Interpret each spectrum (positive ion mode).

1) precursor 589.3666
(129.1024,4)
(173.1289,3) = C8H17N2O2+
(197.1288,3) = C10H17N2O2+
(201.1236,3) = C9H17N2O3+
(241.1298,3) = C10H17N4O3+
(263.1395,2) = C14H19N2O3+
(271.1768,2) = C12H23N4O3+
(328.2237,2) = C16H30N3O4+
(372.2247,2) = C16H30N5O5+
(458.2729,5) = C19H36N7O6+
(476.2835,40) = C19H38N7O7+
(477.2867,6)
(572.3408,3) = C25H46N7O8+ loss of NH3
(589.3677,100) = C25H49N8O8+ (precursor)
ID: Likely formula C25H48N8O8 ([M+H]+, ion C25H49N8O8+). Confidence 0.96. Retention time: 132 s.

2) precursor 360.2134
(118.0865,21) = C5H12NO2+
(129.1024,29)
(158.0968,31) = C11H12N+
(183.1132,22) = C9H15N2O2+
(185.1651,86) = C10H21N2O+
(197.1287,35) = C10H17N2O2+
(201.1236,100) = C9H17N2O3+
(213.1237,36) = C10H17N2O3+
(213.1600,25) = C11H21N2O2+
(215.1395,72) = C10H19N2O3+
(217.1340,40) = C13H17N2O+
(229.1187,75) = C10H17N2O4+
(243.1344,58) = C11H19N2O4+
(247.1116,27)
ID: Likely formula C16H29N3O6 ([M+H]+, ion C16H30N3O6+). Confidence 1.00. Retention time: 125 s.

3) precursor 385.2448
(116.0708,5) = C5H10NO2+
(127.0868,51) = C6H11N2O+
(129.1024,10)
(155.0818,100) = C7H11N2O2+
(156.0852,5)
(169.1338,9) = C9H17N2O+
(183.1495,11) = C10H19N2O+
(197.1288,8) = C10H17N2O2+
(211.1444,8) = C11H19N2O2+
(215.1394,8) = C10H19N2O3+
(231.1708,5) = C11H23N2O3+
(240.1710,19) = C12H22N3O2+
(268.1660,23) = C13H22N3O3+
(272.1358,6)
ID: Likely formula C18H32N4O5 ([M+H]+, ion C18H33N4O5+). Class: Polypeptides. Confidence 1.00. Retention time: 126 s.

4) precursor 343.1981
(116.0708,6) = C5H10NO2+
(120.0809,2) = C8H10N+
(129.1024,5)
(132.1021,3) = C6H14NO2+
(133.0861,2) = C6H13O3+
(199.1807,5) = C11H23N2O+
(228.1710,8) = C11H22N3O2+
(254.1503,13) = C12H20N3O3+ loss of C3H7NO2
(255.1344,2) = C12H19N2O4+ loss of C3H8N2O
(272.1608,12) = C12H22N3O4+ loss of C3H5NO
(275.0707,3)
(297.1924,2) = C14H25N4O3+ loss of CH2O2
(325.1876,13) = C15H25N4O4+ loss of H2O
(343.1982,100) = C15H27N4O5+ (precursor)
ID: Best ion formula, uncertain: C15H27N4O5+. Confidence 0.81. Retention time: 127 s.

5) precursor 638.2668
(120.0810,30) = C8H10N+
(129.1025,30)
(217.0825,19) = C8H13N2O5+
(231.0618,51) = C8H11N2O6+
(245.0774,31) = C9H13N2O6+
(277.1187,55) = C14H17N2O4+
(332.1090,29) = C12H18N3O8+
(342.0936,27) = C13H16N3O8+
(342.1665,33) = C15H24N3O6+
(344.1461,39) = C14H22N3O7+
(360.1043,100) = C13H18N3O9+
(473.1881,20) = C19H29N4O10+
(525.1841,19) = C22H29N4O11+
(638.2647,25) = C28H40N5O12+ (precursor)
ID: Likely formula C28H39N5O12 ([M+H]+, ion C28H40N5O12+). Class: Carboxylic acids and derivatives. Confidence 0.98. Retention time: 146 s.

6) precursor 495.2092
(110.0715,31) = C5H8N3+
(120.0810,58) = C8H10N+
(129.1024,52)
(166.0866,77) = C9H12NO2+
(169.0974,27) = C8H13N2O2+
(185.0812,22) = C9H13O4+
(187.1079,38) = C8H15N2O3+
(215.1031,57) = C9H15N2O4+
(231.0617,38) = C8H11N2O6+
(235.1080,46) = C12H15N2O3+
(246.0766,28) = C13H12NO4+
(263.1032,31) = C13H15N2O4+
(281.1137,100) = C13H17N2O5+
(330.1301,48) = C13H20N3O7+
ID: Likely formula C22H30N4O9 ([M+H]+, ion C22H31N4O9+). Class: Polypeptides. Confidence 0.98. Retention time: 123 s.
Candidates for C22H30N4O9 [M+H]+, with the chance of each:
- CC(C)C(N)C(=O)NC(CC(=O)O)C(=O)NC(CC(=O)O)C(=O)NC(Cc1ccccc1)C(=O)O (in silico), p=0.16
- none of these, p=0.84

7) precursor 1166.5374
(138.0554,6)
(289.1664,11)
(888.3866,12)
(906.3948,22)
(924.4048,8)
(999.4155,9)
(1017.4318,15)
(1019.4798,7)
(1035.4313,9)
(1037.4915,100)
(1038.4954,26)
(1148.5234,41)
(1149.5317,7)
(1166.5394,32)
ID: Unassigned. Retention time: 144 s.

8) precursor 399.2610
(129.1025,3)
(143.1182,9) = C7H15N2O+
(169.0975,3)
(169.1339,17) = C9H17N2O+
(171.1131,5) = C8H15N2O2+
(175.1080,3)
(183.1495,7) = C10H19N2O+
(197.1287,12) = C10H17N2O2+
(211.1444,5) = C11H19N2O2+
(229.1552,100) = C11H21N2O3+
(230.1588,7)
(268.1661,6) = C13H22N3O3+
(286.1768,3)
(399.2602,2) = C19H35N4O5+ (precursor)
ID: The ion is C19H35N4O5+. Possibly formed in the source. Confidence 0.99. Retention time: 142 s.

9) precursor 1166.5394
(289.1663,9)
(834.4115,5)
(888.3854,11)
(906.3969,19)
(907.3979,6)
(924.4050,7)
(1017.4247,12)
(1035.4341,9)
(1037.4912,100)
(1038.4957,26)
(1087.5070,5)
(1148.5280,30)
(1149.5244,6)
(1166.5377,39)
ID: Unassigned. Retention time: 145 s.

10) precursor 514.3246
(169.1338,11) = C9H17N2O+
(171.1131,22) = C8H15N2O2+
(171.1494,19) = C9H19N2O+
(197.1287,20) = C10H17N2O2+
(199.1080,38) = C9H15N2O3+
(199.1443,21) = C10H19N2O2+
(217.1551,12) = C10H21N2O3+
(280.1660,16) = C14H22N3O3+
(296.1974,16) = C15H26N3O3+
(298.1766,100) = C14H24N3O4+
(299.1801,10)
(369.2503,19) = C18H33N4O4+
(397.2452,38) = C19H33N4O5+
(514.3246,14) = C24H44N5O7+ (precursor)
ID: Likely formula C24H43N5O7 ([M+H]+, ion C24H44N5O7+). Class: Polypeptides. Confidence 1.00. Retention time: 141 s.
Candidates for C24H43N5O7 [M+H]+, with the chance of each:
- CC(C)C(NC(=O)C(NC(=O)C(NC(=O)C1CCCN1C(=O)C(N)C(C)O)C(C)C)C(C)C)C(=O)O (in silico), p=0.11
- none of these, p=0.89

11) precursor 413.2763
(129.1023,3)
(169.1338,81) = C9H17N2O+
(170.1371,4)
(171.1494,4) = C9H19N2O+
(197.1287,100) = C10H17N2O2+
(198.1322,6)
(199.1443,7) = C10H19N2O2+
(217.1551,28) = C10H21N2O3+
(296.1973,23) = C15H26N3O3+
(297.2010,2)
(413.2750,6) = C20H37N4O5+ (precursor)
ID: Likely formula C20H36N4O5 ([M+H]+, ion C20H37N4O5+). Class: Polypeptides. Confidence 1.00. Retention time: 129 s.
Candidates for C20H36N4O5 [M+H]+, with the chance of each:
- CC(C)C(NC(=O)C(NC(=O)C(NC(=O)C1CCCN1)C(C)C)C(C)C)C(=O)O (in silico), p=0.19
- none of these, p=0.81

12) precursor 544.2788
(126.0553,9) = C6H8NO2+
(129.1024,23)
(173.1288,15) = C8H17N2O2+
(199.1079,15) = C9H15N2O3+
(201.1236,18) = C9H17N2O3+
(229.1552,11) = C11H21N2O3+
(249.1272,15)
(280.1662,13) = C14H22N3O3+
(296.1611,18) = C14H22N3O4+
(351.2033,13) = C17H27N4O4+
(367.2346,14) = C18H31N4O4+
(395.2300,16) = C19H31N4O5+
(447.2277,29) = C19H35N4O6S+ loss of C5H7NO
(544.2803,100) = C24H42N5O7S+ (precursor)
ID: Likely formula C24H41N5O7S ([M+H]+, ion C24H42N5O7S+). Class: Polypeptides. Confidence 0.97. Retention time: 134 s.
Candidates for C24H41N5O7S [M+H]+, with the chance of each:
- CSCCC(NC(=O)C(NC(=O)C(NC(=O)C1CCCN1C(=O)C1CCCN1)C(C)O)C(C)C)C(=O)O (in silico), p=0.17
- none of these, p=0.83

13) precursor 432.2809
(129.1024,4)
(131.0705,4) = C6H11O3+
(133.0861,100) = C6H13O3+ (piece *CCOCCOCCO)
(134.0895,4)
(177.1125,27) = C8H17O4+ (piece *CCOCCOCCOCCO)
(221.1389,5) = C10H21O5+ (piece *CCOCCOCCOCCOCCO)
(243.1345,3)
(283.1753,3)
(327.2017,2)
(371.2286,2)
(415.2545,12) = C18H39O10+ loss of NH3
ID: Best structure, with high confidence: Nonaethylene glycol, OCCOCCOCCOCCOCCOCCOCCOCCOCCO (C18H38O10, [M+NH4]+). Class: Organooxygen compounds. Confidence 0.91. Retention time: 145 s.
Candidates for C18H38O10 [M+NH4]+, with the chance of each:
- Nonaethylene glycol, OCCOCCOCCOCCOCCOCCOCCOCCOCCO, p=0.91
- none of these, p=0.09

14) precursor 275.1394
(132.0810,6) = C9H10N+
(178.0865,11) = C10H12NO2+ loss of C5H7NO
(179.0899,1)
(193.9303,1)
(201.1389,3) = C13H17N2+ loss of C2H2O3
(229.1341,1) = C14H17N2O+ loss of CH2O2
(275.1394,100) = C15H19N2O3+ (precursor)
ID: Likely formula C15H18N2O3 ([M+H]+, ion C15H19N2O3+). Confidence 0.90. Retention time: 128 s.
Candidates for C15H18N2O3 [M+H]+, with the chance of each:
- O=C(O)C1Cc2ccccc2CN1C(=O)C1CCCN1, p=0.16
- O=C(O)C1c2ccccc2CCN1C(=O)C1CCCN1, p=0.05
- O=C(O)C1CCCN1C(=O)C1Cc2ccccc2CN1, p=0.03
- none of these, p=0.76

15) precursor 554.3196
(129.1024,4)
(169.1337,2)
(183.1495,12) = C10H19N2O+
(197.1288,4) = C10H17N2O2+
(211.1445,30) = C11H19N2O2+
(212.1480,3)
(215.1394,8) = C10H19N2O3+
(227.1029,2)
(245.1137,100) = C10H17N2O5+
(246.1172,7)
(310.2131,10) = C16H28N3O3+
(344.1825,4) = C15H26N3O6+
(441.2364,2)
(554.3205,6) = C26H44N5O8+ (precursor)
ID: Likely formula C26H43N5O8 ([M+H]+, ion C26H44N5O8+). Confidence 0.97. Retention time: 144 s.
Candidates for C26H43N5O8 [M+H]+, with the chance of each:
- CC(C)CC(N)C(=O)N1CCCC1C(=O)NC(C(=O)N1CCCC1C(=O)NC(CCC(=O)O)C(=O)O)C(C)C (in silico), p=0.09
- CCC(C)C(N)C(=O)N1CCCC1C(=O)NC(C(=O)N1CCCC1C(=O)NC(CCC(=O)O)C(=O)O)C(C)C (in silico), p=0.03
- none of these, p=0.88

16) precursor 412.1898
(116.0708,5) = C5H10NO2+
(120.0810,6) = C8H10N+
(129.1025,7)
(155.1182,4) = C8H15N2O+
(166.0866,100) = C9H12NO2+
(167.0899,5)
(197.1285,5) = C10H17N2O2+
(199.1444,12) = C10H19N2O2+
(215.1397,5) = C10H19N2O3+
(230.0851,14) = C10H16NO3S+
(247.1116,17)
(249.1237,8) = C13H17N2O3+
(313.1222,18) = C14H21N2O4S+ loss of C5H9NO
(348.1924,9) = C18H26N3O4+ loss of CH4OS
ID: Likely formula C19H29N3O5S ([M+H]+, ion C19H30N3O5S+). Class: Polypeptides. Confidence 0.98. Retention time: 142 s.
Candidates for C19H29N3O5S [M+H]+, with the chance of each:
- CC(C)C(N)C(=O)NC(CCS(C)=O)C(=O)NC(Cc1ccccc1)C(=O)O (in silico), p=0.10
- none of these, p=0.90

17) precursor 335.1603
(112.0758,13) = C6H10NO+
(120.0809,15) = C8H10N+
(129.1025,16)
(141.1024,29) = C7H13N2O+
(142.0865,100) = C7H12NO2+
(152.0709,45) = C8H10NO2+
(169.0975,18) = C8H13N2O2+
(229.1549,12)
(238.1078,27) = C12H16NO4+ loss of C5H7NO
(263.1395,59) = C14H19N2O3+ loss of C3H4O2
(264.1430,20)
(305.1500,13) = C16H21N2O4+ loss of CH2O
(317.1501,44) = C17H21N2O4+ loss of H2O
(335.1608,82) = C17H23N2O5+ (precursor)
ID: Likely formula C17H22N2O5 ([M+H]+, ion C17H23N2O5+). Class: Carboxylic acids and derivatives. Confidence 0.94. Retention time: 129 s.

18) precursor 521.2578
(120.0810,12) = C8H10N+
(129.1024,34)
(136.0759,8) = C8H10NO+
(145.0499,7) = C6H9O4+
(182.0816,7) = C9H12NO3+
(183.1495,100) = C10H19N2O+
(197.1286,7) = C10H17N2O2+
(211.1445,49) = C11H19N2O2+
(215.1391,8) = C10H19N2O3+
(226.1188,8) = C10H16N3O3+
(243.1344,17) = C11H19N2O4+
(247.1081,11) = C13H15N2O3+
(293.1136,50) = C14H17N2O5+
(340.1873,20) = C16H26N3O5+
ID: Likely formula C25H36N4O8 ([M+H]+, ion C25H37N4O8+). Class: Polypeptides. Confidence 0.98. Retention time: 135 s.

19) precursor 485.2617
(129.0660,3)
(129.1024,2)
(132.1021,29) = C6H14NO2+
(141.0660,3)
(197.1287,66) = C10H17N2O2+
(198.1321,4)
(225.1237,10) = C11H17N2O3+
(243.1344,100) = C11H19N2O4+
(244.1379,7)
ID: The ion is C22H37N4O8+. Confidence 0.98. Retention time: 130 s.

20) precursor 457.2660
(129.1024,30)
(136.0759,26) = C8H10NO+
(182.0815,32) = C9H12NO3+
(183.1495,23) = C10H19N2O+
(199.1080,41) = C9H15N2O3+
(211.1444,21) = C11H19N2O2+
(215.1396,19) = C10H19N2O3+
(227.1030,100) = C10H15N2O4+
(229.1551,21) = C11H21N2O3+
(231.1132,20) = C13H15N2O2+
(231.1709,33) = C11H23N2O3+
(249.1237,19) = C13H17N2O3+
(288.1559,25) = C12H22N3O5+
(326.1713,19) = C15H24N3O5+
ID: Likely formula C21H36N4O7 ([M+H]+, ion C21H37N4O7+). Confidence 0.96. Retention time: 141 s.

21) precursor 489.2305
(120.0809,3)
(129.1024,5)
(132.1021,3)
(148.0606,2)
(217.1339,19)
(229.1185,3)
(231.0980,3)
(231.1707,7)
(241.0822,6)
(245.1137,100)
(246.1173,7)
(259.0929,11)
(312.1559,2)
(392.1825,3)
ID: Not annotated. Retention time: 131 s.

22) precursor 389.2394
(110.0714,9) = C5H8N3+
(120.0809,18) = C8H10N+
(127.0503,11) = C5H7N2O2+
(129.1024,16)
(132.1021,20) = C6H14NO2+
(173.1286,9) = C8H17N2O2+
(199.1807,33) = C11H23N2O+
(201.1235,12) = C9H17N2O3+
(212.1395,16) = C10H18N3O2+
(213.1235,12) = C10H17N2O3+
(227.1755,16) = C12H23N2O2+
(240.1345,100) = C11H18N3O3+
(245.1864,58) = C12H25N2O3+
(258.1456,14) = C11H20N3O4+
ID: Likely formula C17H32N4O6 ([M+H]+, ion C17H33N4O6+). Confidence 0.98. Retention time: 148 s.

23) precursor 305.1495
(112.0758,100) = C6H10NO+
(113.0791,4)
(146.0966,2)
(162.0915,2)
(208.0971,18) = C11H14NO3+ loss of C5H7NO
(259.1444,11) = C15H19N2O2+ loss of CH2O2
(287.1393,4) = C16H19N2O3+ loss of H2O
(305.1490,43) = C16H21N2O4+ (precursor)
ID: Likely formula C16H20N2O4 ([M+H]+, ion C16H21N2O4+). Class: Carboxylic acids and derivatives. Confidence 0.97. Retention time: 124 s.
Candidates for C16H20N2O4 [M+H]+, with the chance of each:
- CC(=O)N1CCCC1C(=O)NC(Cc1ccccc1)C(=O)O, p=0.23
- CC(=O)NC(Cc1ccccc1)C(=O)N1CCCC1C(=O)O, p=0.04
- none of these, p=0.73

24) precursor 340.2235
(100.0757,2)
(120.0810,2)
(129.1024,3)
(167.1546,100) = C10H19N2+
(168.1579,6)
(195.1495,82) = C11H19N2O+
(196.1529,6)
(197.1287,2)
(208.1086,2)
(223.1445,81) = C12H19N2O2+
(224.1480,7)
(243.1347,2)
(243.1707,25) = C12H23N2O3+ loss of C5H7NO
(340.2237,22) = C17H30N3O4+ (precursor)
ID: Best ion formula, uncertain: C17H30N3O4+. Confidence 0.78. Retention time: 133 s.

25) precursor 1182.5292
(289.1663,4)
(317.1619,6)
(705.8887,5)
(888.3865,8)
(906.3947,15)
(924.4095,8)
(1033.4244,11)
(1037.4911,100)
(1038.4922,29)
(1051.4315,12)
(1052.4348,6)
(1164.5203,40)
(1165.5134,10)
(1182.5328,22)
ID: No annotation. Retention time: 145 s.

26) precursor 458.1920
(120.0810,77) = C8H10N+
(129.1024,30)
(136.0759,100) = C8H10NO+
(148.0606,11) = C5H10NO4+
(183.1495,14) = C10H19N2O+
(198.0761,14) = C9H12NO4+
(211.1445,13) = C11H19N2O2+
(227.1031,16) = C10H15N2O4+
(229.1551,66) = C11H21N2O3+
(230.1590,14)
(283.1446,99) = C17H19N2O2+
(298.1562,15) = C17H20N3O2+
(311.1240,23) = C14H19N2O6+
(413.2878,18)
ID: Likely formula C23H27N3O7 ([M+H]+, ion C23H28N3O7+). Confidence 1.00. Retention time: 146 s.
Candidates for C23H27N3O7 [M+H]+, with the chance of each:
- Phe-Tyr-Glu, NC(Cc1ccccc1)C(=O)NC(Cc1ccc(O)cc1)C(=O)NC(CCC(=O)O)C(=O)O, p=0.44
- Tyr-Phe-Glu, NC(Cc1ccc(O)cc1)C(=O)NC(Cc1ccccc1)C(=O)NC(CCC(=O)O)C(=O)O, p=0.05
- none of these, p=0.51

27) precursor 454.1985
(110.0715,15) = C5H8N3+
(116.0707,14) = C5H10NO2+
(129.1024,28)
(136.0759,52) = C8H10NO+
(148.0759,36) = C9H10NO+
(213.1237,10) = C10H17N2O3+
(217.1340,100) = C13H17N2O+
(226.1190,10) = C10H16N3O3+
(227.1032,10) = C10H15N2O4+
(229.1552,14) = C11H21N2O3+
(245.1288,58) = C14H17N2O2+
(273.1238,42) = C15H17N2O3+
(357.1451,46) = C19H21N2O5+ loss of C5H7NO
(454.1979,12) = C24H28N3O6+ (precursor)
ID: Likely formula C24H27N3O6 ([M+H]+, ion C24H28N3O6+). Class: Carboxylic acids and derivatives. Confidence 0.96. Retention time: 125 s.

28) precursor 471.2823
(126.0552,2)
(129.1024,5)
(148.0606,5) = C5H10NO4+
(183.1494,60) = C10H19N2O+
(184.1528,4)
(211.1444,100) = C11H19N2O2+
(212.1480,8)
(229.1552,2)
(261.1449,19) = C11H21N2O5+
(324.2286,10) = C17H30N3O3+
(340.1873,2)
(358.1978,84) = C16H28N3O6+
(359.2012,10)
(471.2821,40) = C22H39N4O7+ (precursor)
ID: Likely formula C22H38N4O7 ([M+H]+, ion C22H39N4O7+). Class: Polypeptides. Confidence 1.00. Retention time: 129 s.

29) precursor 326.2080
(110.0714,3)
(116.0708,22) = C5H10NO2+
(120.0809,7) = C8H10N+
(129.1024,4)
(167.1181,7) = C9H15N2O+
(183.1494,100) = C10H19N2O+
(184.1529,7)
(211.1443,43) = C11H19N2O2+
(212.1479,3)
(229.1550,13) = C11H21N2O3+ loss of C5H7NO
(263.1396,3)
(326.2076,5) = C16H28N3O4+ (precursor)
ID: Likely formula C16H27N3O4 ([M+H]+, ion C16H28N3O4+). Confidence 0.98. Retention time: 150 s.
Candidates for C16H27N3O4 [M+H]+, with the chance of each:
- Pro-Ile-Pro, CCC(C)C(NC(=O)C1CCCN1)C(=O)N1CCCC1C(=O)O, p=0.47
- Pro-Leu-Pro, CC(C)CC(NC(=O)C1CCCN1)C(=O)N1CCCC1C(=O)O, p=0.14
- none of these, p=0.39

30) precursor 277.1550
(107.0493,17) = C7H7O+
(110.0714,2)
(120.0810,7) = C8H10N+
(129.1024,4)
(136.0759,100) = C8H10NO+
(137.0792,5)
(156.0770,3)
(171.1131,21) = C8H15N2O2+
(204.1386,8) = C13H18NO+ loss of C2H3NO2
(213.9230,2)
(232.1336,8) = C14H18NO2+ loss of CH3NO
(249.1601,28) = C14H21N2O2+ loss of CO
(250.1641,3)
(277.1552,46) = C15H21N2O3+ (precursor)
ID: The ion is C15H21N2O3+. Class: Carboxylic acids and derivatives. Confidence 1.00. Retention time: 133 s.

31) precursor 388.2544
(110.0714,3)
(129.1024,7)
(131.0705,3)
(133.0861,100) = C6H13O3+ (piece *CCOCCOCCO)
(134.0895,3)
(177.1124,30) = C8H17O4+ (piece *CCOCCOCCOCCO)
(221.1388,4)
(276.1671,7)
(283.1757,4) = C12H27O7+ (piece *OCCOCCOCCOCCOCCOCCO)
(327.2017,5) = C14H31O8+ (piece *OCCOCCOCCOCCOCCOCCOCCO)
(371.2282,21) = C16H35O9+ loss of NH3
(372.2318,2)
ID: Best structure, with high confidence: Octaethylene glycol, OCCOCCOCCOCCOCCOCCOCCOCCO (C16H34O9, [M+NH4]+). Class: Organooxygen compounds. Confidence 0.90. Retention time: 133 s.
Candidates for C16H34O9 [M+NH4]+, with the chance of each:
- Octaethylene glycol, OCCOCCOCCOCCOCCOCCOCCOCCO, p=0.90
- none of these, p=0.10

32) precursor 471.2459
(102.0551,9) = C4H8NO2+
(129.1024,8)
(130.0501,17) = C5H8NO3+
(148.0607,100) = C5H10NO4+
(183.1495,6) = C10H19N2O+
(197.1288,16) = C10H17N2O2+
(211.1445,7) = C11H19N2O2+
(225.1238,7) = C11H17N2O3+
(229.1187,5) = C10H17N2O4+
(229.1551,13) = C11H21N2O3+
(247.1293,64) = C10H19N2O5+
(296.1975,10) = C15H26N3O3+
(324.1924,8) = C16H26N3O4+
(427.3040,4)
ID: Likely formula C21H34N4O8 ([M+H]+, ion C21H35N4O8+). Class: Polypeptides. Confidence 0.97. Retention time: 144 s.

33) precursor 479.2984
(110.0715,15) = C5H8N3+
(120.0809,3)
(129.1024,7)
(136.0760,4) = C8H10NO+
(138.0663,4) = C6H8N3O+
(178.1342,5) = C10H16N3+
(206.1293,3)
(223.1558,68) = C11H19N4O+
(224.1596,4)
(229.1551,26) = C11H21N2O3+
(234.1242,2)
(251.1507,100) = C12H19N4O2+
(252.1546,6)
(263.1396,13) = C14H19N2O3+
ID: The ion is C23H39N6O5+. Class: Polypeptides. Confidence 0.94. Retention time: 140 s.

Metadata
Organism: Pseudomonas sp. GM18
Mass spectrometer: Q Exactive
Method: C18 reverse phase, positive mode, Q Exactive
Extract: methanol-water (1:1)
Medium: R2A
Strain: Pseudomonas sp. GM18
Material: culture supernatant
Dataset: Populus trees 153 microbial isolates
